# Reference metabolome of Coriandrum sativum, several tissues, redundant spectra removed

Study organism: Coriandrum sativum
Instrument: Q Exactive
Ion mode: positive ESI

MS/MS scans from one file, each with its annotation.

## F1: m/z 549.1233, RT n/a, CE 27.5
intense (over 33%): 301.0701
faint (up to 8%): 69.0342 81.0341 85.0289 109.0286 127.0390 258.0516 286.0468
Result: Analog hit: Luteolin 7-O-(6''-malonylglucoside) | O=C(O)CC(=O)OCC1OC(Oc2cc(O)c3c(=O)cc(-c4ccc(O)c(O)c4)oc3c2)C(O)C(O)C1O | [M+H]+ | delta +14.0157 | +CH2. So [M+H]+ of C25H24O14. The link is tentative.
Annotated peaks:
- 85.0289 C4H5O2+
- 109.0286 C6H5O2+
- 127.0390 C6H7O3+
- 301.0701 C16H13O6+

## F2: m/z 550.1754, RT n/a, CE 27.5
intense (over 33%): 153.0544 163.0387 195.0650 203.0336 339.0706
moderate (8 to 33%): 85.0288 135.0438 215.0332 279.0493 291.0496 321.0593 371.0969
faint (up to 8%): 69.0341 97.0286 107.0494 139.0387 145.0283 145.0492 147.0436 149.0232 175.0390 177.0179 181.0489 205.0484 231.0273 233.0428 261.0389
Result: Ion C22H32NO15+, likely [M+NH4]+ of C22H28O15; structure open.
Annotated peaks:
- 85.0288 C4H5O2+
- 97.0286 C5H5O2+
- 135.0438 C8H7O2+
- 145.0283 C9H5O2+
- 147.0436 C9H7O2+
- 149.0232 C8H5O3+
- 153.0544 C8H9O3+
- 163.0387 C9H7O3+
- 177.0179 C9H5O4+
- 181.0489 C9H9O4+
- 195.0650 C10H11O4+
- 203.0336 C11H7O4+
- 261.0389 C13H9O6+
- 279.0493 C13H11O7+
- 291.0496 C14H11O7+
- 339.0706 C15H15O9+
- 371.0969 C16H19O10+ (C6H13NO5 lost)

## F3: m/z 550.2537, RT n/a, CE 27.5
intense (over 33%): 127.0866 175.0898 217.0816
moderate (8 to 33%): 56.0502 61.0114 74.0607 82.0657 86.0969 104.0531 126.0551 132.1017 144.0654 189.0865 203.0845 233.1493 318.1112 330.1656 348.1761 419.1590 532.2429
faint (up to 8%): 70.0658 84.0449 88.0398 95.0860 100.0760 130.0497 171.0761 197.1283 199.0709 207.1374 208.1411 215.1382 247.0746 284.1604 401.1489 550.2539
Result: Ion C22H40N5O9S+, likely [M+H]+ of C22H39N5O9S; structure open. Likely class: Carboxylic acids and derivatives.
Annotated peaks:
- 56.0502 C3H6N+
- 61.0114 C2H5S+
- 70.0658 C4H8N+
- 74.0607 C3H8NO+
- 82.0657 C5H8N+
- 84.0449 C4H6NO+
- 86.0969 C5H12N+
- 88.0398 C3H6NO2+
- 95.0860 C7H11+
- 104.0531 C4H10NS+
- 126.0551 C6H8NO2+
- 127.0866 C6H11N2O+
- 130.0497 C5H8NO3+
- 132.1017 C6H14NO2+
- 144.0654 C6H10NO3+
- 171.0761 C7H11N2O3+
- 175.0898 C7H15N2OS+
- 189.0865 C7H13N2O4+
- 199.0709 C8H11N2O4+
- 203.0845 C8H15N2O2S+
- 207.1374 C13H19O2+
- 208.1411 C6H18N5O3+
- 217.0816 C8H13N2O5+
- 233.1493 C10H21N2O4+
- 247.0746 C9H15N2O4S+
- 318.1112 C12H20N3O5S+
- 330.1656 C14H24N3O6+
- 401.1489 C16H25N4O6S+ (C6H15NO3 lost)
- 419.1590 C16H27N4O7S+ (C6H13NO2 lost)
- 532.2429 C22H38N5O8S+ (H2O lost)
- 550.2539 C22H40N5O9S+ precursor

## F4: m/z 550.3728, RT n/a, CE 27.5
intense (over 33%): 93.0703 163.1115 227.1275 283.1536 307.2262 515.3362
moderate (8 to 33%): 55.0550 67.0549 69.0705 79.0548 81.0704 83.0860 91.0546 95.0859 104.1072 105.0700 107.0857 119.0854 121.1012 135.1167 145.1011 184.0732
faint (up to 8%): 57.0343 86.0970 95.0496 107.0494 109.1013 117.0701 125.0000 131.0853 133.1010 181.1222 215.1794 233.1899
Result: Ion C31H52NO7+, likely [M+NH4]+ of C31H48O7; structure open.
Annotated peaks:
- 55.0550 C4H7+
- 57.0343 C3H5O+
- 67.0549 C5H7+
- 69.0705 C5H9+
- 79.0548 C6H7+
- 81.0704 C6H9+
- 83.0860 C6H11+
- 91.0546 C7H7+
- 93.0703 C7H9+
- 95.0496 C6H7O+
- 95.0859 C7H11+
- 105.0700 C8H9+
- 107.0494 C7H7O+
- 107.0857 C8H11+
- 109.1013 C8H13+
- 117.0701 C9H9+
- 119.0854 C9H11+
- 121.1012 C9H13+
- 133.1010 C10H13+
- 135.1167 C10H15+
- 145.1011 C11H13+
- 163.1115 C11H15O+
- 181.1222 C11H17O2+
- 184.0732 C9H12O4+•
- 215.1794 C16H23+
- 227.1275 C12H19O4+
- 233.1899 C16H25O+
- 283.1536 C15H23O5+
- 307.2262 C19H31O3+
- 515.3362 C31H47O6+ (H2O + NH3 lost)

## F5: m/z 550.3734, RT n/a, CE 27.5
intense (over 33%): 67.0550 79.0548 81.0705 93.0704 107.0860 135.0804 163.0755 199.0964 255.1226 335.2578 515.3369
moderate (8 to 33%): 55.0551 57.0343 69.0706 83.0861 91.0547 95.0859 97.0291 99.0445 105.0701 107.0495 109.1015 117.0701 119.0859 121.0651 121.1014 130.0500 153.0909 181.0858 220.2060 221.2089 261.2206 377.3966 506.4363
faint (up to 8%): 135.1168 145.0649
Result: Ion C31H52NO7+, likely [M+NH4]+ of C31H48O7; structure open.
Annotated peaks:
- 55.0551 C4H7+
- 57.0343 C3H5O+
- 67.0550 C5H7+
- 69.0706 C5H9+
- 79.0548 C6H7+
- 81.0705 C6H9+
- 83.0861 C6H11+
- 91.0547 C7H7+
- 93.0704 C7H9+
- 95.0859 C7H11+
- 97.0291 C5H5O2+
- 99.0445 C5H7O2+
- 105.0701 C8H9+
- 107.0495 C7H7O+
- 107.0860 C8H11+
- 109.1015 C8H13+
- 117.0701 C9H9+
- 119.0859 C9H11+
- 121.0651 C8H9O+
- 121.1014 C9H13+
- 135.0804 C9H11O+
- 135.1168 C10H15+
- 145.0649 C10H9O+
- 153.0909 C9H13O2+
- 163.0755 C10H11O2+
- 181.0858 C10H13O3+
- 199.0964 C10H15O4+
- 220.2060 C15H26N+
- 255.1226 C13H19O5+
- 261.2206 C18H29O+
- 335.2578 C21H35O3+
- 515.3369 C31H47O6+ (H2O + NH3 lost)

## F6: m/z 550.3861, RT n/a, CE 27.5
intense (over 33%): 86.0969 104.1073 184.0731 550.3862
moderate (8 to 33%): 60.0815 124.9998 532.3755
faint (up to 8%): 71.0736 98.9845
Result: LPC 20:1, C28H56NO7P, [M+H]+; lysophosphatidylcholine by its class-specific fragments.
Annotated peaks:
- 60.0815 C3H10N+
- 86.0969 C5H12N+
- 104.1073 C5H14NO+
- 124.9998 C2H6O4P+
- 184.0731 C5H15NO4P+
- 532.3755 C28H55NO6P+ (H2O lost)
- 550.3862 C28H57NO7P+ precursor

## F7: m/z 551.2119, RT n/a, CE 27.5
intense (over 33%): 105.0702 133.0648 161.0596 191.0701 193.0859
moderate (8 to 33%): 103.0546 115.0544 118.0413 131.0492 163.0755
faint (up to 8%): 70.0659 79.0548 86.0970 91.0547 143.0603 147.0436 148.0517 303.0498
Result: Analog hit: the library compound | COc1ccc(C(OC2OC(CO)C(O)C(O)C2O)C(CO)Oc2ccc(C=CCO)cc2OC)cc1O | [M+H-H2O]+ | delta +30.0106 | +CH2O. Ion formula C27H35O12+. Treat the relationship as a lead only.
Annotated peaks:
- 79.0548 C6H7+
- 91.0547 C7H7+
- 103.0546 C8H7+
- 105.0702 C8H9+
- 115.0544 C9H7+
- 131.0492 C9H7O+
- 133.0648 C9H9O+
- 147.0436 C9H7O2+
- 161.0596 C10H9O2+
- 163.0755 C10H11O2+
- 191.0701 C11H11O3+
- 193.0859 C11H13O3+

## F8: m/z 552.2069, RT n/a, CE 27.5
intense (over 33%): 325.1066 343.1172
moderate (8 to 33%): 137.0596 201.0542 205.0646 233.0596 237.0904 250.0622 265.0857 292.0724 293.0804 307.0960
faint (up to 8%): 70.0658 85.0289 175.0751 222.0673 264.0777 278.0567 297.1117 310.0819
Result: Ion C26H34NO12+, likely [M+NH4]+ of C26H30O12; structure open.
Annotated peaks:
- 85.0289 C4H5O2+
- 137.0596 C8H9O2+
- 175.0751 C11H11O2+
- 201.0542 C12H9O3+
- 205.0646 C15H9O+
- 233.0596 C16H9O2+
- 237.0904 C16H13O2+
- 265.0857 C17H13O3+
- 293.0804 C18H13O4+
- 297.1117 C18H17O4+
- 325.1066 C19H17O5+
- 343.1172 C19H19O6+
Structure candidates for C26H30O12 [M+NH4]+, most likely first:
- 6% COc1cc(C2Oc3c(OC)cc(C=CC(=O)OC4OC(CO)C(O)C(O)C4O)cc3C2CO)ccc1O (in silico)
- 4% Aegineoside, COc1cc(C2Oc3c(OC)cc(C=CC(=O)O)cc3C2CO)ccc1OC1OC(CO)C(O)C(O)C1O
- 90% none of these

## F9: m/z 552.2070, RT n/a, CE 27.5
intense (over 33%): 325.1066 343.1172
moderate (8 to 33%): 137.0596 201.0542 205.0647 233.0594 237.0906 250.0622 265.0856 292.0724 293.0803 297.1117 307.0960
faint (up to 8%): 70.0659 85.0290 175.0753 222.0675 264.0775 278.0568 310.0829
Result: Ion C26H34NO12+, likely [M+NH4]+ of C26H30O12; structure open.
Annotated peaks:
- 85.0290 C4H5O2+
- 137.0596 C8H9O2+
- 175.0753 C11H11O2+
- 201.0542 C12H9O3+
- 205.0647 C15H9O+
- 233.0594 C16H9O2+
- 237.0906 C16H13O2+
- 265.0856 C17H13O3+
- 292.0724 C18H12O4+•
- 293.0803 C18H13O4+
- 297.1117 C18H17O4+
- 325.1066 C19H17O5+
- 343.1172 C19H19O6+
Structure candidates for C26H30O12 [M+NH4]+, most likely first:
- 6% COc1cc(C2Oc3c(OC)cc(C=CC(=O)OC4OC(CO)C(O)C(O)C4O)cc3C2CO)ccc1O (in silico)
- 4% Aegineoside, COc1cc(C2Oc3c(OC)cc(C=CC(=O)O)cc3C2CO)ccc1OC1OC(CO)C(O)C(O)C1O
- 90% none of these

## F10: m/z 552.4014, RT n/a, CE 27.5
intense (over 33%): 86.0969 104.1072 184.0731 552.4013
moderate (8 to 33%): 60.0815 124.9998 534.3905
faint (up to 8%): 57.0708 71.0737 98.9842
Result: Lipid: LPC 20:0 (C28H58NO7P, [M+H]+). The spectrum gives chain length, not branching or attachment site.
Annotated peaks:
- 60.0815 C3H10N+
- 86.0969 C5H12N+
- 104.1072 C5H14NO+
- 124.9998 C2H6O4P+
- 184.0731 C5H15NO4P+
- 534.3905 C28H57NO6P+ (H2O lost)
- 552.4013 C28H59NO7P+ precursor

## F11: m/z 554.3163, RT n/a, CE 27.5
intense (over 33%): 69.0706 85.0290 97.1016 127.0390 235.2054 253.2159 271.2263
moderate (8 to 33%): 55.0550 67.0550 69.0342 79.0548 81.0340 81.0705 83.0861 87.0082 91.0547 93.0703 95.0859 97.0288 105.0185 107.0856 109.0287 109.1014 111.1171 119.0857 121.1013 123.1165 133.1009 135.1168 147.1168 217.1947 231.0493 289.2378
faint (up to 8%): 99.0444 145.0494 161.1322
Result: Ion C25H48NO12+, likely [M+NH4]+ of C25H44O12; structure open.
Annotated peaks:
- 55.0550 C4H7+
- 67.0550 C5H7+
- 69.0342 C4H5O+
- 69.0706 C5H9+
- 79.0548 C6H7+
- 81.0340 C5H5O+
- 81.0705 C6H9+
- 83.0861 C6H11+
- 85.0290 C4H5O2+
- 87.0082 C3H3O3+
- 91.0547 C7H7+
- 93.0703 C7H9+
- 95.0859 C7H11+
- 97.0288 C5H5O2+
- 97.1016 C7H13+
- 99.0444 C5H7O2+
- 105.0185 C3H5O4+
- 107.0856 C8H11+
- 109.0287 C6H5O2+
- 109.1014 C8H13+
- 111.1171 C8H15+
- 119.0857 C9H11+
- 121.1013 C9H13+
- 123.1165 C9H15+
- 127.0390 C6H7O3+
- 133.1009 C10H13+
- 135.1168 C10H15+
- 145.0494 C6H9O4+
- 147.1168 C11H15+
- 161.1322 C12H17+
- 217.1947 C16H25+
- 235.2054 C16H27O+
- 253.2159 C16H29O2+
- 271.2263 C16H31O3+
- 289.2378 C16H33O4+

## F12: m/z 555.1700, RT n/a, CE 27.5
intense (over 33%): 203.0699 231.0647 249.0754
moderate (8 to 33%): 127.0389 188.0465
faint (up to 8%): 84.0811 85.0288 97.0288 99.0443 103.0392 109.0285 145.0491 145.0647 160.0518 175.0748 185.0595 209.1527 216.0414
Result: The ion is C25H31O14+.
Annotated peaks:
- 85.0288 C4H5O2+
- 97.0288 C5H5O2+
- 99.0443 C5H7O2+
- 103.0392 C4H7O3+
- 127.0389 C6H7O3+
- 185.0595 C12H9O2+
- 188.0465 C11H8O3+•
- 203.0699 C12H11O3+
- 231.0647 C13H11O4+
- 249.0754 C13H13O5+

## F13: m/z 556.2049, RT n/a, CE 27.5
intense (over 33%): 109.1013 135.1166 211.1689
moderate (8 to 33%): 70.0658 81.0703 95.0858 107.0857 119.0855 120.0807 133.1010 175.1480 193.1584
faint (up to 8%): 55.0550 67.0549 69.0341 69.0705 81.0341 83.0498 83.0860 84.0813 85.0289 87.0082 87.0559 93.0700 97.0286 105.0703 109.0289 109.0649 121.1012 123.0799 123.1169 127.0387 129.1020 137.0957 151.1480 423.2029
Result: Ion C22H38NO13S+, likely [M+NH4]+ of C22H34O13S; structure open. Likely class: Fatty Acyls.
Annotated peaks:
- 55.0550 C4H7+
- 67.0549 C5H7+
- 69.0341 C4H5O+
- 69.0705 C5H9+
- 81.0703 C6H9+
- 83.0498 C5H7O+
- 93.0700 C7H9+
- 95.0858 C7H11+
- 97.0286 C5H5O2+
- 107.0857 C8H11+
- 109.0289 C6H5O2+
- 109.0649 C7H9O+
- 109.1013 C8H13+
- 119.0855 C9H11+
- 121.1012 C9H13+
- 123.0799 C8H11O+
- 123.1169 C9H15+
- 127.0387 C6H7O3+
- 133.1010 C10H13+
- 135.1166 C10H15+
- 137.0957 C9H13O+
- 151.1480 C11H19+
- 175.1480 C13H19+
- 193.1584 C13H21O+
- 211.1689 C13H23O2+

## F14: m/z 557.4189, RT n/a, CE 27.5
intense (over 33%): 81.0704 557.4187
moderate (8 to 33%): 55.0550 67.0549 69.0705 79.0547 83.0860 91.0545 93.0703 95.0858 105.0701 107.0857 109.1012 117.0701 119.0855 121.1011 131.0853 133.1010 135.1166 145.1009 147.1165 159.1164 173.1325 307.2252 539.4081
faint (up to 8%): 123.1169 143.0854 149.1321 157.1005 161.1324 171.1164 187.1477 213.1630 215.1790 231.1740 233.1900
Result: The ion is C35H57O5+.
Annotated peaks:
- 55.0550 C4H7+
- 67.0549 C5H7+
- 69.0705 C5H9+
- 79.0547 C6H7+
- 81.0704 C6H9+
- 83.0860 C6H11+
- 91.0545 C7H7+
- 93.0703 C7H9+
- 95.0858 C7H11+
- 105.0701 C8H9+
- 107.0857 C8H11+
- 109.1012 C8H13+
- 117.0701 C9H9+
- 119.0855 C9H11+
- 121.1011 C9H13+
- 123.1169 C9H15+
- 131.0853 C10H11+
- 133.1010 C10H13+
- 135.1166 C10H15+
- 143.0854 C11H11+
- 145.1009 C11H13+
- 147.1165 C11H15+
- 149.1321 C11H17+
- 157.1005 C12H13+
- 159.1164 C12H15+
- 161.1324 C12H17+
- 171.1164 C13H15+
- 173.1325 C13H17+
- 187.1477 C14H19+
- 215.1790 C16H23+
- 231.1740 C16H23O+
- 233.1900 C16H25O+
- 539.4081 C35H55O4+ (H2O lost)
- 557.4187 C35H57O5+ precursor

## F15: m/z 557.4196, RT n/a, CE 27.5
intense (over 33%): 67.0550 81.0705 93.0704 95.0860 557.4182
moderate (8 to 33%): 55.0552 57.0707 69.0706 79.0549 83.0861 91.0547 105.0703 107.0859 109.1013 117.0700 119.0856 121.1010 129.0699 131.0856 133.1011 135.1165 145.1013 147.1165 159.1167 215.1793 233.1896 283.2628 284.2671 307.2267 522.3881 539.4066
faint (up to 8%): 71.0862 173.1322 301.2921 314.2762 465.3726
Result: Level 4: C35H57O5+.
Annotated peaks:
- 55.0552 C4H7+
- 57.0707 C4H9+
- 67.0550 C5H7+
- 69.0706 C5H9+
- 71.0862 C5H11+
- 79.0549 C6H7+
- 81.0705 C6H9+
- 83.0861 C6H11+
- 91.0547 C7H7+
- 93.0704 C7H9+
- 95.0860 C7H11+
- 105.0703 C8H9+
- 107.0859 C8H11+
- 109.1013 C8H13+
- 117.0700 C9H9+
- 119.0856 C9H11+
- 121.1010 C9H13+
- 129.0699 C10H9+
- 131.0856 C10H11+
- 133.1011 C10H13+
- 135.1165 C10H15+
- 145.1013 C11H13+
- 147.1165 C11H15+
- 159.1167 C12H15+
- 173.1322 C13H17+
- 215.1793 C16H23+
- 233.1896 C16H25O+
- 283.2628 C18H35O2+
- 307.2267 C19H31O3+
- 465.3726 C32H49O2+ (C3H8O3 lost)
- 557.4182 C35H57O5+ precursor

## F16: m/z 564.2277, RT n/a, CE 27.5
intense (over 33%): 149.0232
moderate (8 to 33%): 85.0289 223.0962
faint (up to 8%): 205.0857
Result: C24H38NO14+ fits the precursor and fragments; [M+NH4]+ of C24H34O14. Structure not assigned.
Annotated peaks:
- 85.0289 C4H5O2+
- 149.0232 C8H5O3+
- 205.0857 C12H13O3+
- 223.0962 C12H15O4+

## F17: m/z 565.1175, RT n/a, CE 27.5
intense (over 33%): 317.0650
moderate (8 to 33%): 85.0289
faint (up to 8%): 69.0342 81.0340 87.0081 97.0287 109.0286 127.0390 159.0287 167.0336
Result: [M+H]+ of C25H24O15: Isorhamnetin 3-(6''-malonylglucoside), COc1cc(-c2oc3cc(O)cc(O)c3c(=O)c2OC2OC(COC(=O)CC(=O)O)C(O)C(O)C2O)ccc1O, or an isomer much like it. Likely class: Flavonoids.
Annotated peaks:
- 69.0342 C4H5O+
- 81.0340 C5H5O+
- 85.0289 C4H5O2+
- 109.0286 C6H5O2+
- 127.0390 C6H7O3+
- 317.0650 C16H13O7+
Structure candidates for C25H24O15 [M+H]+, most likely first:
- 48% Isorhamnetin 3-(6''-malonylglucoside), COc1cc(-c2oc3cc(O)cc(O)c3c(=O)c2OC2OC(COC(=O)CC(=O)O)C(O)C(O)C2O)ccc1O
- 52% none of these

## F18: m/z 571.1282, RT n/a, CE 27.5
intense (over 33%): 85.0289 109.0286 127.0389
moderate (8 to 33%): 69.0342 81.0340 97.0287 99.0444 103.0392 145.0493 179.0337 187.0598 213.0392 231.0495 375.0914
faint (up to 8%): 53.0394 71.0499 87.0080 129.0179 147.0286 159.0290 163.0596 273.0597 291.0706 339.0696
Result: Tentative composition C24H27O16+.
Annotated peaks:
- 53.0394 C4H5+
- 69.0342 C4H5O+
- 71.0499 C4H7O+
- 81.0340 C5H5O+
- 85.0289 C4H5O2+
- 87.0080 C3H3O3+
- 97.0287 C5H5O2+
- 99.0444 C5H7O2+
- 103.0392 C4H7O3+
- 109.0286 C6H5O2+
- 127.0389 C6H7O3+
- 129.0179 C5H5O4+
- 145.0493 C6H9O4+
- 159.0290 C6H7O5+
- 179.0337 C9H7O4+
- 187.0598 C8H11O5+
- 213.0392 C9H9O6+
- 231.0495 C9H11O7+
- 291.0706 C11H15O9+
- 375.0914 C15H19O11+ (C9H8O5 lost)
